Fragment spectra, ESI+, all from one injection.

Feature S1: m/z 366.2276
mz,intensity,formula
303.1935,100,C19H27O3+
331.1901,98,C20H27O4+
313.1777,67,C20H25O3+
349.2010,59,C20H29O5+
285.1828,39,C19H25O2+
350.2075,23,C20H30O5+•
332.1956,20,
295.1701,19,
314.1805,17,
193.0495,16,C10H9O4+
366.2317,16,
267.1693,14,
304.1895,11,C18H26NO3+
321.2058,10,C19H29O4+
199.1114,9,C14H15O+
203.1029,9,
221.1222,8,
201.0942,8,
177.0853,8,
286.1875,7,
209.1303,7,
233.1475,6,
247.1312,6,C15H19O3+
271.1668,6,C18H23O2+
109.1048,6,
331.2657,6,
151.1124,6,
95.0827,5,
259.2276,5,
165.0890,5,
193.0838,5,
159.0744,5,
313.2475,5,
185.1300,5,
239.1378,5,
175.0689,5,
Result: C20H32NO5+; most likely C20H28O5 as [M+NH4]+. No structure assigned. Retention 164 s.

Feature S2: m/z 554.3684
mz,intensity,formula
121.1001,100,
537.3402,71,C30H49O8+
109.1003,59,C8H13+
503.3334,59,
165.1267,58,C11H17O+
147.1162,57,C11H15+
485.3264,55,
107.0844,35,C8H11+
135.1160,35,C10H15+
181.1205,27,C11H17O2+
163.1110,26,C11H15O+
119.0858,25,C9H11+
95.0844,25,C7H11+
123.1153,25,C9H15+
519.3259,24,
193.1231,24,
137.1295,22,
203.1789,20,C15H23+
149.1324,19,
133.1003,18,
161.1295,18,
538.3425,17,
151.1090,16,
145.1002,16,C11H13+
137.0943,16,
139.1111,15,C9H15O+
501.3153,14,
175.1109,14,C12H15O+
105.0689,13,C8H9+
177.1265,13,C12H17O+
93.0708,13,
149.0951,13,C10H13O+
163.1460,12,
211.1376,12,
159.1163,11,C12H15+
275.1975,11,
Result: C30H52NO8+; most likely C30H48O8 as [M+NH4]+. No structure assigned. Retention 154 s.

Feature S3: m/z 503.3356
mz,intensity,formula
485.3246,100,C30H45O5+
503.3345,93,C30H47O6+ precursor
467.3147,47,C30H43O4+
109.1010,27,C8H13+
486.3320,25,C30H46O5+•
175.1113,23,C12H15O+
469.3322,23,
193.1222,21,C12H17O2+
451.3210,20,
133.1010,20,
468.3224,17,C30H44O4+•
121.1042,11,
355.2631,9,C24H35O2+
337.1999,9,C19H29O5+
125.0968,9,
147.1145,8,
159.1151,7,C12H15+
303.1941,7,C19H27O3+
105.0673,7,
135.1168,7,C10H15+
433.3021,7,
233.1556,6,
151.1220,6,
173.1315,6,C13H17+
197.1252,6,
149.1372,6,
161.1309,6,
167.1084,6,
217.1602,5,
171.1124,5,
157.0988,5,
487.3314,5,
421.3061,5,C29H41O2+
165.1279,5,
107.0864,5,
419.2791,5,C25H39O5+
Result: Tentative composition C30H47O6+. Retention 156 s.

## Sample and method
Organism or sample type: Euphorbia myrsinites
Instrument: Maxis II q-TOF
Preparation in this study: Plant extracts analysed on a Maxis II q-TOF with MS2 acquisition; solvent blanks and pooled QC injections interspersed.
Project: Various plant parts
Tags: Euphorbia, LC-MS
MassIVE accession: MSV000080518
